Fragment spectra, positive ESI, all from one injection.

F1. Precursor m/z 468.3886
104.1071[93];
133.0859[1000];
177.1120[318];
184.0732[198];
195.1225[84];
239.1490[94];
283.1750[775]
C24H54NO7+; most likely C24H50O7 as [M+NH4]+. No structure assigned. Estimated probability 0.95. Observed at 16.5 min.
Peak assignments: m/z 283.1750 C12H27O7+ (loss of C12H27N); m/z 239.1490 C10H23O6+; m/z 195.1225 C8H19O5+
Candidates for C24H50O7 [M+NH4]+, with the chance of each: Hexaethylene glycol monododecyl ether, CCCCCCCCCCCCOCCOCCOCCOCCOCCOCCO, p=0.30; CCCCCCCCCCC(C)OCCOCCOCCOCCOCCOCCO (in silico), p=0.07; CC(C)CC(C)CC(CC(C)C)OCCOCCOCCOCCOCCOCCO, p=0.07; none of these, p=0.56

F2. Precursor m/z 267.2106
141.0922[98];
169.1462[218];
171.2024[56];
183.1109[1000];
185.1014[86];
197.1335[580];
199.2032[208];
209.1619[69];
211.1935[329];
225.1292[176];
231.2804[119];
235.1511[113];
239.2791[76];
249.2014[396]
No confident match or formula. Observed at 12.8 min.

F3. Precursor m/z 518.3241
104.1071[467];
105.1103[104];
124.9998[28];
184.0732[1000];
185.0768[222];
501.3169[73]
lysophosphatidylcholine; LPC 18:3; C26H48NO7P; [M+H]+. The chain is known only by its carbons and double bonds. Observed at 14.2 min.
Peak assignments: m/z 184.0732 C5H15NO4P+; m/z 104.1071 C5H14NO+

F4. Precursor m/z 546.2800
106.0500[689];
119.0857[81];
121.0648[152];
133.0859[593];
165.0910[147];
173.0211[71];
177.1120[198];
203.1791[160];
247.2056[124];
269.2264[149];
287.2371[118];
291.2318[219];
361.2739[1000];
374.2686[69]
Lipid LPS 20:4 (C26H44NO9P, [M+H]+); chains and positions are not fixed. Estimated probability 0.91. Observed at 10.8 min.
Peak assignments: m/z 374.2686 C23H36NO3+ (loss of C3H9O6P); m/z 361.2739 C23H37O3+ (loss of C3H8NO6P); m/z 291.2318 C19H31O2+; m/z 287.2371 C20H31O+; m/z 269.2264 C20H29+; m/z 247.2056 C17H27O+; m/z 203.1791 C15H23+; m/z 177.1120 C8H17O4+; m/z 173.0211 C3H10O6P+; m/z 165.0910 C10H13O2+; m/z 133.0859 C6H13O3+; m/z 121.0648 C8H9O+; m/z 119.0857 C9H11+; m/z 106.0500 C3H8NO3+

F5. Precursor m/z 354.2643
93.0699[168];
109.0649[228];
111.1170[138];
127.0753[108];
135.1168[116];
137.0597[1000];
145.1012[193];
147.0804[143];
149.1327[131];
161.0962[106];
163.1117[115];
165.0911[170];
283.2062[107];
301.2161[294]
Best ion formula, uncertain: C20H36NO4+. Estimated probability 0.67. Observed at 9.3 min.
Peak assignments: m/z 301.2161 C20H29O2+ (loss of 2 H2O + NH3); m/z 283.2062 C20H27O+ (loss of H9NO3); m/z 165.0911 C10H13O2+ (loss of C10H23NO2); m/z 163.1117 C11H15O+ (loss of C9H21NO3); m/z 161.0962 C11H13O+ (loss of C9H23NO3); m/z 149.1327 C11H17+; m/z 147.0804 C10H11O+; m/z 145.1012 C11H13+; m/z 137.0597 C8H9O2+; m/z 135.1168 C10H15+; m/z 127.0753 C7H11O2+; m/z 111.1170 C8H15+; m/z 109.0649 C7H9O+; m/z 93.0699 C7H9+

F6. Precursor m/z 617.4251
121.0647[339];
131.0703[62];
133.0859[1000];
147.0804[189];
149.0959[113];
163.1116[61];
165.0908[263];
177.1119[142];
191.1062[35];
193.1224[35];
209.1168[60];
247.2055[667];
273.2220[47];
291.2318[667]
Putatively Nonoxynol-9 (C33H60O10, [M+H]+): O(CCOCCOCCOCCOCCOCCOCCOCCO)CCOc1ccc(CCCCCCCCC)cc1 No standard was run, so an isomer is possible. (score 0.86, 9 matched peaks). Observed at 15.7 min.
Peak assignments: m/z 291.2318 C19H31O2+ (*CCOCCOc1ccc(CCCCCCCCC)cc1); m/z 273.2220 C19H29O+; m/z 247.2055 C17H27O+ (*CCOc1ccc(CCCCCCCCC)cc1); m/z 177.1119 C8H17O4+ (*CCOCCOCCOCCO); m/z 165.0908 C10H13O2+; m/z 149.0959 C10H13O+; m/z 147.0804 C10H11O+; m/z 133.0859 C6H13O3+ (*CCOCCOCCO); m/z 121.0647 C8H9O+

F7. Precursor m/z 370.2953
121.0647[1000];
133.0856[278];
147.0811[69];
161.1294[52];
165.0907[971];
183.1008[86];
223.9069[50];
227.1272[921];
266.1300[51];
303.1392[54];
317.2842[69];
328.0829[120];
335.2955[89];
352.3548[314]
C21H40NO4+; most likely C21H36O4 as [M+NH4]+. No structure assigned. Estimated probability 0.94. Observed at 17.6 min.
Peak assignments: m/z 227.1272 C12H19O4+ (loss of C9H21N); m/z 183.1008 C10H15O3+ (loss of C11H25NO); m/z 165.0907 C10H13O2+; m/z 147.0811 C10H11O+; m/z 121.0647 C8H9O+
Candidates for C21H36O4 [M+NH4]+, with the chance of each: CCCCCCC(C)(C)c1ccc(OCCOCCOCCO)cc1, p=0.29; none of these, p=0.71

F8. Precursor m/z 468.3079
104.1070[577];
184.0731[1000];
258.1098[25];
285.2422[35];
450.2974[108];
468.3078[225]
Fragments are those of a lysophosphatidylcholine. Mass fits LPC 14:0, C22H46NO7P, as [M+H]+. The spectrum gives chain length, not branching or attachment site. Observed at 13.7 min.
Peak assignments: m/z 468.3078 C22H47NO7P+ (precursor); m/z 450.2974 C22H45NO6P+ (loss of H2O); m/z 184.0731 C5H15NO4P+; m/z 104.1070 C5H14NO+

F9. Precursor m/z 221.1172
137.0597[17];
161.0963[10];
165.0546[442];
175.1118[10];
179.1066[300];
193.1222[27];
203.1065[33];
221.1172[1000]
Composition C13H17O3+; not identified further. Estimated probability 1.00. Observed at 11.4 min.
Peak assignments: m/z 221.1172 C13H17O3+ (precursor); m/z 203.1065 C13H15O2+ (loss of H2O); m/z 193.1222 C12H17O2+ (loss of CO); m/z 179.1066 C11H15O2+ (loss of C2H2O); m/z 165.0546 C9H9O3+ (loss of C4H8)

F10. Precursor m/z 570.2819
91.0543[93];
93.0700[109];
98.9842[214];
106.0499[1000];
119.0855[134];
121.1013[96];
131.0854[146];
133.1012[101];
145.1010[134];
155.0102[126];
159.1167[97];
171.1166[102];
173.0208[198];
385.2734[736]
Lipid LPS 22:6 (C28H44NO9P, [M+H]+), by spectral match. Observed at 12.5 min.
Peak assignments: m/z 173.0208 C3H10O6P+; m/z 171.1166 C13H15+; m/z 159.1167 C12H15+; m/z 155.0102 C3H8O5P+; m/z 145.1010 C11H13+; m/z 133.1012 C10H13+; m/z 131.0854 C10H11+; m/z 121.1013 C9H13+; m/z 119.0855 C9H11+; m/z 106.0499 C3H8NO3+; m/z 98.9842 H4O4P+; m/z 93.0700 C7H9+; m/z 91.0543 C7H7+

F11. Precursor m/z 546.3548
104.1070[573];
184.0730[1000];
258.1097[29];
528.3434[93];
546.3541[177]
lysophosphatidylcholine; LPC 20:3; C28H52NO7P; [M+H]+. Observed at 18.3 min.
Peak assignments: m/z 546.3541 C28H53NO7P+ (precursor); m/z 528.3434 C28H51NO6P+ (loss of H2O); m/z 184.0730 C5H15NO4P+; m/z 104.1070 C5H14NO+

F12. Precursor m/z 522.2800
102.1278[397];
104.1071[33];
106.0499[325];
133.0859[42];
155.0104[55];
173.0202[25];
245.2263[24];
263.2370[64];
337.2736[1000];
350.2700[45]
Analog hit: LPS 18:0 | [M+H]+ | delta -4.0313 | -H4. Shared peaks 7, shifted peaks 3. Formula C24H44NO9P, [M+H]+. The scaffold is a hypothesis. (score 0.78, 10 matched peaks). Observed at 10.9 min.
Peak assignments: m/z 350.2700 C21H36NO3+ (loss of C3H9O6P); m/z 337.2736 C21H37O3+ (loss of C3H8NO6P); m/z 263.2370 C18H31O+; m/z 173.0202 C3H10O6P+; m/z 155.0104 C3H8O5P+; m/z 133.0859 C6H13O3+; m/z 106.0499 C3H8NO3+; m/z 104.1071 C5H14NO+

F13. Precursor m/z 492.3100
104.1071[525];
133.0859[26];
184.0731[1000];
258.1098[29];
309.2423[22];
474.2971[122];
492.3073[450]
Level 3: LPC 16:2 | C24H46NO7P | [M+H]+. Observed at 12.1 min.
Peak assignments: m/z 492.3073 C24H47NO7P+ (precursor); m/z 474.2971 C24H45NO6P+ (loss of H2O); m/z 184.0731 C5H15NO4P+; m/z 104.1071 C5H14NO+

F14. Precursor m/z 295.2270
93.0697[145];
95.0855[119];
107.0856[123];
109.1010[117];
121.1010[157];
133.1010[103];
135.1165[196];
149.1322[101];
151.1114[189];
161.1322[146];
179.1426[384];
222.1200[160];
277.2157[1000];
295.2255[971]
C18H31O3+; most likely C18H30O3 as [M+H]+. No structure assigned. Estimated probability 0.89. Observed at 11.8 min.
Peak assignments: m/z 295.2255 C18H31O3+ (precursor); m/z 277.2157 C18H29O2+ (loss of H2O); m/z 179.1426 C12H19O+ (loss of C6H12O2); m/z 161.1322 C12H17+ (loss of C6H14O3); m/z 151.1114 C10H15O+ (loss of C8H16O2); m/z 149.1322 C11H17+ (loss of C7H14O3); m/z 135.1165 C10H15+ (loss of C8H16O3); m/z 133.1010 C10H13+ (loss of C8H18O3); m/z 121.1010 C9H13+ (loss of C9H18O3); m/z 109.1010 C8H13+ (loss of C10H18O3); m/z 107.0856 C8H11+ (loss of C10H20O3); m/z 95.0855 C7H11+; m/z 93.0697 C7H9+

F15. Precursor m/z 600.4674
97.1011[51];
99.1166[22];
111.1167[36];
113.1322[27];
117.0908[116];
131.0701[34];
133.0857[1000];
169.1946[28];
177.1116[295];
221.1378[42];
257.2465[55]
Polidocanol, CCCCCCCCCCCCOCCOCCOCCOCCOCCOCCOCCOCCOCCO or a close isomer (C30H62O10, [M+NH4]+). Estimated probability 0.98. Observed at 18.0 min.
Peak assignments: m/z 257.2465 C16H33O2+; m/z 221.1378 C10H21O5+; m/z 177.1116 C8H17O4+; m/z 133.0857 C6H13O3+; m/z 117.0908 C6H13O2+; m/z 97.1011 C7H13+
Candidates for C30H62O10 [M+NH4]+, with the chance of each: Polidocanol, CCCCCCCCCCCCOCCOCCOCCOCCOCCOCCOCCOCCOCCO, p=0.45; none of these, p=0.55

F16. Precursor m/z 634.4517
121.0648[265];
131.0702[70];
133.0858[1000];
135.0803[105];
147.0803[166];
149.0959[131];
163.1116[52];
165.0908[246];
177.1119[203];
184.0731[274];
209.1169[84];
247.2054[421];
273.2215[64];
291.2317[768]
Nonoxynol-9, CCCCCCCCCc1ccc(OCCOCCOCCOCCOCCOCCOCCOCCOCCO)cc1 or a close isomer (C33H60O10, [M+NH4]+). Estimated probability 0.99. Observed at 17.1 min.
Peak assignments: m/z 291.2317 C19H31O2+; m/z 273.2215 C19H29O+; m/z 247.2054 C17H27O+; m/z 209.1169 C12H17O3+; m/z 184.0731 C9H12O4+•; m/z 177.1119 C8H17O4+; m/z 165.0908 C10H13O2+; m/z 163.1116 C11H15O+; m/z 149.0959 C10H13O+; m/z 147.0803 C10H11O+; m/z 135.0803 C9H11O+; m/z 133.0858 C6H13O3+; m/z 131.0702 C6H11O3+; m/z 121.0648 C8H9O+
Candidates for C33H60O10 [M+NH4]+, with the chance of each: Nonoxynol-9, CCCCCCCCCc1ccc(OCCOCCOCCOCCOCCOCCOCCOCCOCCO)cc1, p=0.33; CCC(C)CC(C)(CC)c1ccc(OCCOCCOCCOCCOCCOCCOCCOCCOCCO)cc1, p=0.06; CCC(C)CCC(CC)c1ccc(OCCOCCOCCOCCOCCOCCOCCOCCOCCO)cc1, p=0.05; CCCCCCC(C)(C)c1ccc(OCCOCCOCCOCCOCCOCCOCCOCCOCCO)cc1, p=0.04; none of these, p=0.52

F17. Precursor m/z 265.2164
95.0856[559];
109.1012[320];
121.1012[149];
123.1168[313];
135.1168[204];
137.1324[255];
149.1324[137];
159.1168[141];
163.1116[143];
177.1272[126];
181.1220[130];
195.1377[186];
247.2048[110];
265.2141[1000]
Composition C17H29O2+; not identified further. Estimated probability 1.00. Observed at 9.9 min.
Peak assignments: m/z 265.2141 C17H29O2+ (precursor); m/z 247.2048 C17H27O+ (loss of H2O); m/z 195.1377 C12H19O2+ (loss of C5H10); m/z 181.1220 C11H17O2+ (loss of C6H12); m/z 177.1272 C12H17O+ (loss of C5H12O); m/z 163.1116 C11H15O+ (loss of C6H14O); m/z 149.1324 C11H17+ (loss of C6H12O2); m/z 137.1324 C10H17+ (loss of C7H12O2); m/z 135.1168 C10H15+ (loss of C7H14O2); m/z 123.1168 C9H15+ (loss of C8H14O2); m/z 121.1012 C9H13+ (loss of C8H16O2); m/z 109.1012 C8H13+ (loss of C9H16O2); m/z 95.0856 C7H11+ (loss of C10H18O2)

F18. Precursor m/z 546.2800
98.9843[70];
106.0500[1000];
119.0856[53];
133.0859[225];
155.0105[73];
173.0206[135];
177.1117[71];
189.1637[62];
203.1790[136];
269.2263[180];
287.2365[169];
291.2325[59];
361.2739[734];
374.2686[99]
Lipid LPS 20:4 (C26H44NO9P, [M+H]+); chains and positions are not fixed. Estimated probability 0.92. Observed at 12.8 min.
Peak assignments: m/z 374.2686 C23H36NO3+ (loss of C3H9O6P); m/z 361.2739 C23H37O3+ (loss of C3H8NO6P); m/z 291.2325 C19H31O2+; m/z 287.2365 C20H31O+; m/z 269.2263 C20H29+; m/z 203.1790 C15H23+; m/z 189.1637 C14H21+; m/z 177.1117 C8H17O4+; m/z 173.0206 C3H10O6P+; m/z 155.0105 C3H8O5P+; m/z 133.0859 C6H13O3+; m/z 119.0856 C9H11+; m/z 106.0500 C3H8NO3+; m/z 98.9843 H4O4P+

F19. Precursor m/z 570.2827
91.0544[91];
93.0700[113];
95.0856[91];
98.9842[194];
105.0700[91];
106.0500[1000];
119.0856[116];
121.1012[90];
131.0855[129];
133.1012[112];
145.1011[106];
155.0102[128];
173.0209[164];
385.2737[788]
C28H44NO9P, seen as [M+H]+: LPS 22:6. Observed at 11.4 min.
Peak assignments: m/z 173.0209 C3H10O6P+; m/z 155.0102 C3H8O5P+; m/z 145.1011 C11H13+; m/z 133.1012 C10H13+; m/z 131.0855 C10H11+; m/z 121.1012 C9H13+; m/z 119.0856 C9H11+; m/z 106.0500 C3H8NO3+; m/z 105.0700 C8H9+; m/z 98.9842 H4O4P+; m/z 95.0856 C7H11+; m/z 93.0700 C7H9+; m/z 91.0544 C7H7+

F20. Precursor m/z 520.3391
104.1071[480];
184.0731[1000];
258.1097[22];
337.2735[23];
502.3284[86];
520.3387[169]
[M+H]+ of LPC 18:2, C26H50NO7P (rule-based lipid annotation). Double-bond position and branching are not determined. Observed at 18.3 min.
Peak assignments: m/z 520.3387 C26H51NO7P+ (precursor); m/z 502.3284 C26H49NO6P+ (loss of H2O); m/z 184.0731 C5H15NO4P+; m/z 104.1071 C5H14NO+

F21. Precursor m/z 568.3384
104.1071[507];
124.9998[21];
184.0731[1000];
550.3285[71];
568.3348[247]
Level 3: LPC 22:6 | C30H50NO7P | [M+H]+. Double-bond position and branching are not determined. Observed at 16.5 min.
Peak assignments: m/z 568.3348 C30H51NO7P+ (precursor); m/z 550.3285 C30H49NO6P+ (loss of H2O); m/z 184.0731 C5H15NO4P+; m/z 104.1071 C5H14NO+

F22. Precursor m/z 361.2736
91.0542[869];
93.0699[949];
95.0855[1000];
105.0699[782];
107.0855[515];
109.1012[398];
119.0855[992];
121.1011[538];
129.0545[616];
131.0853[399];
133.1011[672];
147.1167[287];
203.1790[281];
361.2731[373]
Composition C23H37O3+; not identified further. Estimated probability 1.00. Observed at 16.2 min.
Peak assignments: m/z 361.2731 C23H37O3+ (precursor); m/z 203.1790 C15H23+ (loss of C8H14O3); m/z 147.1167 C11H15+; m/z 133.1011 C10H13+; m/z 131.0853 C10H11+; m/z 129.0545 C6H9O3+; m/z 121.1011 C9H13+; m/z 119.0855 C9H11+; m/z 109.1012 C8H13+; m/z 107.0855 C8H11+; m/z 105.0699 C8H9+; m/z 95.0855 C7H11+; m/z 93.0699 C7H9+; m/z 91.0542 C7H7+

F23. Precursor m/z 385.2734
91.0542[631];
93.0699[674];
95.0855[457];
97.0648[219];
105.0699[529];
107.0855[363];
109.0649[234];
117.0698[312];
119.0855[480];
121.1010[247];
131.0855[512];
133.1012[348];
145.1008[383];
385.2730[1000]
Composition C25H37O3+; not identified further. Estimated probability 1.00. Observed at 16.3 min.
Peak assignments: m/z 385.2730 C25H37O3+ (precursor); m/z 145.1008 C11H13+; m/z 133.1012 C10H13+; m/z 131.0855 C10H11+; m/z 121.1010 C9H13+; m/z 119.0855 C9H11+; m/z 117.0698 C9H9+; m/z 109.0649 C7H9O+; m/z 107.0855 C8H11+; m/z 105.0699 C8H9+; m/z 97.0648 C6H9O+; m/z 95.0855 C7H11+; m/z 93.0699 C7H9+; m/z 91.0542 C7H7+

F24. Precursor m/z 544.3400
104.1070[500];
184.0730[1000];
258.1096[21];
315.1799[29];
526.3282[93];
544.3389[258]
lysophosphatidylcholine; LPC 20:4; C28H50NO7P; [M+H]+. Double-bond position and branching are not determined. Observed at 18.2 min.
Peak assignments: m/z 544.3389 C28H51NO7P+ (precursor); m/z 526.3282 C28H49NO6P+ (loss of H2O); m/z 184.0730 C5H15NO4P+; m/z 104.1070 C5H14NO+

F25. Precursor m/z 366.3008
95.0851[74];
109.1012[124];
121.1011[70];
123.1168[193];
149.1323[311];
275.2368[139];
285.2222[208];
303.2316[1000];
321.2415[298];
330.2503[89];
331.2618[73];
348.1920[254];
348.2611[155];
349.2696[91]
Composition C22H40NO3+; not identified further. Estimated probability 1.00. Observed at 11.4 min.
Peak assignments: m/z 331.2618 C22H35O2+ (loss of H2O + NH3); m/z 321.2415 C20H33O3+ (loss of C2H7N); m/z 303.2316 C20H31O2+ (loss of C2H9NO); m/z 285.2222 C20H29O+ (loss of C2H11NO2); m/z 275.2368 C19H31O+ (loss of C3H9NO2); m/z 149.1323 C11H17+; m/z 123.1168 C9H15+; m/z 121.1011 C9H13+; m/z 109.1012 C8H13+; m/z 95.0851 C7H11+

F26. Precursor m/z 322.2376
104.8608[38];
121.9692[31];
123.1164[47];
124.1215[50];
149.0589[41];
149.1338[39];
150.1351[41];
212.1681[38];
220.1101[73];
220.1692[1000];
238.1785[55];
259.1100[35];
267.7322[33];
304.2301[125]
Composition C19H32NO3+; not identified further. Estimated probability 0.98. Observed at 11.5 min.
Peak assignments: m/z 238.1785 C14H24NO2+ (loss of C5H8O); m/z 220.1692 C14H22NO+ (loss of C5H10O2); m/z 149.0589 C9H9O2+ (loss of C10H23NO); m/z 123.1164 C9H15+ (loss of C10H17NO3)

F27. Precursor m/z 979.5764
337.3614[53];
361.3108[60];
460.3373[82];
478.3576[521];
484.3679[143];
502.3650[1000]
Not annotated. Observed at 16.9 min.

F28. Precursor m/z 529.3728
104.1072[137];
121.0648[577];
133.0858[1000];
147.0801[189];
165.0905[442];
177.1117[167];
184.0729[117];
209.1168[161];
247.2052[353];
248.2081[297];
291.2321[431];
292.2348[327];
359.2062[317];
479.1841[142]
C29H53O8+; most likely C29H52O8 as [M+H]+. No structure assigned. Estimated probability 0.90. Observed at 16.5 min.
Peak assignments: m/z 359.2062 C18H31O7+ (loss of C11H22O); m/z 291.2321 C19H31O2+; m/z 247.2052 C17H27O+; m/z 209.1168 C12H17O3+; m/z 184.0729 C9H12O4+•; m/z 165.0905 C10H13O2+; m/z 147.0801 C10H11O+; m/z 121.0648 C8H9O+
Candidates for C29H52O8 [M+H]+, with the chance of each: CCCCCCCCCc1ccc(OCCOCCOCCOCCOCCOCCOCCO)cc1, p=0.38; CCCCCCC(C)(C)c1ccc(OCCOCCOCCOCCOCCOCCOCCO)cc1, p=0.07; CCCCCCCCCc1ccccc1OCCOCCOCCOCCOCCOCCOCCO, p=0.05; none of these, p=0.50

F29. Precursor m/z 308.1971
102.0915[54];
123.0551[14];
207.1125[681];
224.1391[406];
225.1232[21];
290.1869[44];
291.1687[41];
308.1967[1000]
C16H26N3O3+; most likely C16H25N3O3 as [M+H]+. No structure assigned. Estimated probability 0.76. Observed at 10.6 min.
Peak assignments: m/z 308.1967 C16H26N3O3+ (precursor); m/z 291.1687 C16H23N2O3+ (loss of NH3); m/z 290.1869 C16H24N3O2+ (loss of H2O); m/z 224.1391 C11H18N3O2+ (loss of C5H8O); m/z 207.1125 C11H15N2O2+ (loss of C5H11NO); m/z 102.0915 C5H12NO+

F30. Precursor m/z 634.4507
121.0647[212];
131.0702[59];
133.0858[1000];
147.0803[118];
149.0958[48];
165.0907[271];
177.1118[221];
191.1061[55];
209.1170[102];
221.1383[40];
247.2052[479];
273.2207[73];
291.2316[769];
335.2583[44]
Nonoxynol-9, CCCCCCCCCc1ccc(OCCOCCOCCOCCOCCOCCOCCOCCOCCO)cc1 or a close isomer (C33H60O10, [M+NH4]+). Estimated probability 0.97. Observed at 16.1 min.
Peak assignments: m/z 335.2583 C21H35O3+; m/z 291.2316 C19H31O2+; m/z 273.2207 C19H29O+; m/z 247.2052 C17H27O+; m/z 209.1170 C12H17O3+; m/z 191.1061 C12H15O2+; m/z 177.1118 C8H17O4+; m/z 165.0907 C10H13O2+; m/z 149.0958 C10H13O+; m/z 147.0803 C10H11O+; m/z 133.0858 C6H13O3+; m/z 131.0702 C6H11O3+; m/z 121.0647 C8H9O+
Candidates for C33H60O10 [M+NH4]+, with the chance of each: Nonoxynol-9, CCCCCCCCCc1ccc(OCCOCCOCCOCCOCCOCCOCCOCCOCCO)cc1, p=0.26; CCC(C)CCC(CC)c1ccc(OCCOCCOCCOCCOCCOCCOCCOCCOCCO)cc1, p=0.07; CCC(C)CC(C)(CC)c1ccc(OCCOCCOCCOCCOCCOCCOCCOCCOCCO)cc1, p=0.06; CCCCCCC(C)(C)c1ccc(OCCOCCOCCOCCOCCOCCOCCOCCOCCO)cc1, p=0.05; none of these, p=0.56

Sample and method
Source: Mus musculus; MERS coronavirus
Mass spectrometer: LTQ Orbitrap Velos
Preparation in this study: MPLEx chloroform/methanol extraction of lung homogenate; lipid (organic) phase analysed by LC-MS/MS on an LTQ Orbitrap Velos, positive mode, HSS T3 column.
Sample metadata: method: lipidomics LC-MS/MS positive mode, LTQ Orbitrap Velos, HSS T3; time: day 4; strain: C57BL/6J-hDPP4; material: lung; treatment: icMERS-CoV MA1 infection, 5x10^6 pfu; dose: 5x10^6 pfu
Dataset: Mouse lung lipidome response to an icMERS coronavirus MM001
Accession: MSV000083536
